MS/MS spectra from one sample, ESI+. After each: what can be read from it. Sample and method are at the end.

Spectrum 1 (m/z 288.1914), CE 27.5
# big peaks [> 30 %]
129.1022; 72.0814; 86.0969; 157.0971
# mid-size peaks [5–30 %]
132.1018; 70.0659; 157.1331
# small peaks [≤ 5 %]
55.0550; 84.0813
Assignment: Fragments: 157.0971 C7H13N2O2+, 129.1022 C6H13N2O+, 86.0969 C5H12N+, 72.0814 C4H10N+. C13H26N3O4+; most likely C13H25N3O4 as [M+H]+. No structure assigned. Likely class: Carboxylic acids and derivatives. Estimated probability 0.98.
Ranked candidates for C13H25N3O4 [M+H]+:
Gly-Val-Leu, CC(C)CC(NC(=O)C(NC(=O)CN)C(C)C)C(=O)O (32%)
Gly-Val-Ile, CCC(C)C(NC(=O)C(NC(=O)CN)C(C)C)C(=O)O (7%)
none of these (61%)

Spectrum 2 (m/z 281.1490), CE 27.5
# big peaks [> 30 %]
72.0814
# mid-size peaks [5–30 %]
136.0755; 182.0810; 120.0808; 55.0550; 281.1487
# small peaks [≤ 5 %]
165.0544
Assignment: Main product ions: 182.0810 C9H12NO3+, 165.0544 C9H9O3+, 136.0755 C8H10NO+, 72.0814 C4H10N+, 55.0550 C4H7+. C14H20N2O4, seen as [M+H]+. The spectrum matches Val-Tyr, CC(C)C(N)C(=O)NC(Cc1ccc(O)cc1)C(=O)O (MSI level 2).

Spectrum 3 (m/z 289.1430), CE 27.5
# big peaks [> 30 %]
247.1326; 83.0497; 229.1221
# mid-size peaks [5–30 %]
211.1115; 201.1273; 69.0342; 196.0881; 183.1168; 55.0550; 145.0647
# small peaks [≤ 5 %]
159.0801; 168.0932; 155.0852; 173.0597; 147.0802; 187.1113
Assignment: Fragments: 247.1326 C15H19O3+, 229.1221 C15H17O2+, 83.0497 C5H7O+. C17H21O4+; most likely C17H20O4 as [M+H]+. No structure assigned. Likely class: Prenol lipids. Estimated probability 0.95.
Ranked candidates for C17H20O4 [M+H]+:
CC(=O)OC1c2c(C)coc2CC2=CC(=O)CC(C)C21C (18%)
CC(=O)OC1C(=O)C=C(C)C2Cc3c(C)coc3CC21C (8%)
none of these (74%)

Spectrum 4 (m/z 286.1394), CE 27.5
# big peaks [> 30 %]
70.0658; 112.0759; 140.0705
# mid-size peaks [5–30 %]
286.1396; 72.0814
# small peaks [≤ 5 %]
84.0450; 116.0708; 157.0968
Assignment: Assigned ions: 112.0759 C6H10NO+, 70.0658 C4H8N+. C12H20N3O5+; most likely C12H19N3O5 as [M+H]+. No structure assigned. Estimated probability 0.99.
Ranked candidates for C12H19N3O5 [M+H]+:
CC(=O)N1CCCC1C(=O)NC(CCC(N)=O)C(=O)O (in silico) (15%)
none of these (85%)

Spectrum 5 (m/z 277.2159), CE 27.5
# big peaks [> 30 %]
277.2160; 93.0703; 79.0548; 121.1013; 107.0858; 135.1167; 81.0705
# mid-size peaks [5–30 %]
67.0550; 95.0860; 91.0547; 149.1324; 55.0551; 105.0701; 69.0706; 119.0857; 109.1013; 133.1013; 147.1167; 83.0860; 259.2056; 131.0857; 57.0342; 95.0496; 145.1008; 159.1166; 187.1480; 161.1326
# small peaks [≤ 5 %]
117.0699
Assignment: Main product ions: 121.1013 C9H13+, 107.0858 C8H11+, 93.0703 C7H9+, 79.0548 C6H7+. Composition C18H29O2+; not identified further. Estimated probability 1.00.

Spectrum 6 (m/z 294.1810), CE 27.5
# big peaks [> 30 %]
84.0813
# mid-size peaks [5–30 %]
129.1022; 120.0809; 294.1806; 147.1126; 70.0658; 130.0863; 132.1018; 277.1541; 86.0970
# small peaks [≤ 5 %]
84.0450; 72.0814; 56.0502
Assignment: Peaks explained: 129.1022 C6H13N2O+, 120.0809 C8H10N+, 84.0813 C5H10N+. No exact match. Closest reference: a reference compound, NCCCCC(NC(=O)Cc1ccccc1)C(=O)O ([M+H]+ 265.1547), shifted by +29.0265 (+CH3N). So [M+H]+ of C15H23N3O3. The scaffold is a hypothesis. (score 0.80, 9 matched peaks).

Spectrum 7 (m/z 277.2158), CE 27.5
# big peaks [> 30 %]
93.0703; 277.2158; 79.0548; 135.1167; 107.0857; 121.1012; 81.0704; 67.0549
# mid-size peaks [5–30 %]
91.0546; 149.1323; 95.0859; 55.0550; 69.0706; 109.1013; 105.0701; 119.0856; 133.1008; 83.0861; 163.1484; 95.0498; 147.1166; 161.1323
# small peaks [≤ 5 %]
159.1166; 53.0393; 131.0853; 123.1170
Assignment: Peaks explained: 93.0703 C7H9+, 79.0548 C6H7+. C18H30O3, seen as [M+H-H2O]+: FA 18:3;O.

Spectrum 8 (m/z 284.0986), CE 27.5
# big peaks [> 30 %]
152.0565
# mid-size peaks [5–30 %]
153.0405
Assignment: C10H14N5O5+; most likely C10H13N5O5 as [M+H]+. No structure assigned. Estimated probability 1.00.
Ranked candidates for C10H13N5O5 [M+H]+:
Guanosine, Nc1nc2c(ncn2C2OC(CO)C(O)C2O)c(=O)[nH]1 (43%)
none of these (57%)

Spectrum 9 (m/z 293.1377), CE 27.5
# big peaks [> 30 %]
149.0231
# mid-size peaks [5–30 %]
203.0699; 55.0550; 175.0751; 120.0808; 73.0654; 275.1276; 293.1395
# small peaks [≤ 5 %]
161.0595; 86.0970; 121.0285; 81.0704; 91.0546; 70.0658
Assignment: Fragment formulas: 203.0699 C12H11O3+, 149.0231 C8H5O3+, 55.0550 C4H7+. C16H21O5+ fits the precursor and fragments; [M+H]+ of C16H20O5. Structure not assigned.

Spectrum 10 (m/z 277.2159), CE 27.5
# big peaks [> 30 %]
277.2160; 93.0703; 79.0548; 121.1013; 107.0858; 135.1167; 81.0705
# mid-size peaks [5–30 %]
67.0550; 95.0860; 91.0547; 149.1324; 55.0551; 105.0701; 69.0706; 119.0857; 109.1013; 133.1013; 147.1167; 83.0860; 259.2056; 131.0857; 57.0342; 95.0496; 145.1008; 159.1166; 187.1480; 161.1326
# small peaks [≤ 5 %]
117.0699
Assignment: Fragments: 121.1013 C9H13+, 93.0703 C7H9+, 79.0548 C6H7+. Composition C18H29O2+; not identified further. Estimated probability 1.00.

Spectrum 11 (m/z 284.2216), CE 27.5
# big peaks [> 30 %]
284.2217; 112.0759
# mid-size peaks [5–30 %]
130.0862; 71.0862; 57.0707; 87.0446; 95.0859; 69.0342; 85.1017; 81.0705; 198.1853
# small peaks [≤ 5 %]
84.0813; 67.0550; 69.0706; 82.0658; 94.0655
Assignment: Fragment formulas: 130.0862 C6H12NO2+, 112.0759 C6H10NO+, 95.0859 C7H11+, 87.0446 C4H7O2+, 71.0862 C5H11+, 57.0707 C4H9+. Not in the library, but it fragments like GABA-C10:0 (CCCCCCCCCC(=O)NCCCC(=O)O) offset by +26.0157 = +C2H2. So [M+H]+ of C16H29NO3. Reads as C2H2 more (two carbons and a double bond). The formula is firmer than the structure. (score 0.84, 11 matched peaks).

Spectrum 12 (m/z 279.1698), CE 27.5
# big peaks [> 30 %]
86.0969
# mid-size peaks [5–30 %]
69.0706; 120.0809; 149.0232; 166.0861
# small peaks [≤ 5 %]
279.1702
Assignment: Fragments: 120.0809 C8H10N+, 86.0969 C5H12N+, 69.0706 C5H9+. C15H23N2O3+; most likely C15H22N2O3 as [M+H]+. No structure assigned. Estimated probability 1.00.
Ranked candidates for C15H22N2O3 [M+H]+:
H-Ile-Phe, CCC(C)C(N)C(=O)NC(Cc1ccccc1)C(=O)O (17%)
H-Leu-Phe-OH, CC(C)CC(N)C(=O)NC(Cc1ccccc1)C(=O)O (6%)
none of these (77%)

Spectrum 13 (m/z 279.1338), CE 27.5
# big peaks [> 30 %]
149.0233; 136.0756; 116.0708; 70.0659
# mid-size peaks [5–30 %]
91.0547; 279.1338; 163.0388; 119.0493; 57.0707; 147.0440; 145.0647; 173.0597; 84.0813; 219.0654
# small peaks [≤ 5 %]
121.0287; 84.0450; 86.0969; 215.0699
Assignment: Fragment formulas: 149.0233 C8H5O3+, 136.0756 C8H10NO+, 116.0708 C5H10NO2+. C14H19N2O4+; most likely C14H18N2O4 as [M+H]+. No structure assigned. Estimated probability 0.84.
Ranked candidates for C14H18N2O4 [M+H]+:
tyrosyl-proline, NC(Cc1ccc(O)cc1)C(=O)N1CCCC1C(=O)O (26%)
none of these (74%)

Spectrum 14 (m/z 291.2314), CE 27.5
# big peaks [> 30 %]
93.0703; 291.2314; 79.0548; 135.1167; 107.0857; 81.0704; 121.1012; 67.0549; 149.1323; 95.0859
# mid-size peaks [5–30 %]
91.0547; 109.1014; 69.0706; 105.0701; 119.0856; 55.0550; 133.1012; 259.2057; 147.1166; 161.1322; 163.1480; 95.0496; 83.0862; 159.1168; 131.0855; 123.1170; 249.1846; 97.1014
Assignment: Peaks explained: 135.1167 C10H15+, 93.0703 C7H9+, 79.0548 C6H7+. Composition C19H31O2+; not identified further. Estimated probability 1.00.

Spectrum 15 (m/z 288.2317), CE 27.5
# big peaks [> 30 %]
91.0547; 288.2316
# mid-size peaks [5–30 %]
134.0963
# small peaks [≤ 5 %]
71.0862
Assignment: Fragment formulas: 134.0963 C9H12N+, 91.0547 C7H7+. Composition C19H30NO+; not identified further. Estimated probability 0.97.

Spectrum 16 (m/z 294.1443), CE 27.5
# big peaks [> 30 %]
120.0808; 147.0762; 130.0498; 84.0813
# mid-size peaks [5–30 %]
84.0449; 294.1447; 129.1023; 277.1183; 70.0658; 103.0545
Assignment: Peaks explained: 147.0762 C5H11N2O3+, 130.0498 C5H8NO3+, 129.1023 C6H13N2O+, 120.0808 C8H10N+, 84.0813 C5H10N+, 84.0449 C4H6NO+. C14H19N3O4, [M+H]+: Phe-Gln or an isomer (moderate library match). NC(=O)CCC(NC(=O)C(N)Cc1ccccc1)C(=O)O.

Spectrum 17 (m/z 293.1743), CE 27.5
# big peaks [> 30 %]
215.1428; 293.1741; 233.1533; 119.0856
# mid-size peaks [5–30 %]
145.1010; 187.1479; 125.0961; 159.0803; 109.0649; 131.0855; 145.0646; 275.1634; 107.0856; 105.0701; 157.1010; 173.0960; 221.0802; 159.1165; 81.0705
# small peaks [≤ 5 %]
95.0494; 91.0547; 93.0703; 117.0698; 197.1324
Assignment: Composition C17H25O4+; not identified further. Estimated probability 1.00.

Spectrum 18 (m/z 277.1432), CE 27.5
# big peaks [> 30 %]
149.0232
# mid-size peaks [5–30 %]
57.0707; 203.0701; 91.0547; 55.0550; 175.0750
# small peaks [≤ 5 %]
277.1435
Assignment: Assigned ions: 203.0701 C12H11O3+, 149.0232 C8H5O3+, 91.0547 C7H7+, 57.0707 C4H9+. C16H21O4+; most likely C16H20O4 as [M+H]+. No structure assigned. Estimated probability 0.71.
Ranked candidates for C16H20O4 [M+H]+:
Phthalic acid, isobutyl 2-methylallyl ester, C=C(C)COC(=O)c1ccccc1C(=O)OCC(C)C (9%)
C=C(C)COC(=O)c1ccccc1C(=O)OCCCC (in silico) (4%)
none of these (87%)

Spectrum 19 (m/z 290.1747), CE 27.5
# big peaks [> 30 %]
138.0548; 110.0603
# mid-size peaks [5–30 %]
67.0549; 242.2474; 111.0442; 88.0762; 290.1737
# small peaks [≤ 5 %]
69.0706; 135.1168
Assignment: Fragment formulas: 138.0548 C7H8NO2+, 111.0442 C6H7O2+, 110.0603 C6H8NO+, 67.0549 C5H7+. Composition C17H24NO3+; not identified further. Estimated probability 1.00.

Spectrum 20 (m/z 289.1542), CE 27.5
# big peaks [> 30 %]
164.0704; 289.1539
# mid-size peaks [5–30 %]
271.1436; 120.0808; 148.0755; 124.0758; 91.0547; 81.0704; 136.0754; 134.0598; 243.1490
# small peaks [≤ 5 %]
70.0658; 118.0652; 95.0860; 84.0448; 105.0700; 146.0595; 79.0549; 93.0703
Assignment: Peaks explained: 271.1436 C16H19N2O2+, 164.0704 C9H10NO2+. Composition C16H21N2O3+; not identified further. Estimated probability 0.99.

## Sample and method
Organism listed for the study: Carica papaya
MS platform: Q Exactive
Title: Reference metabolome of Carica papaya, several tissues, redundant spectra removed
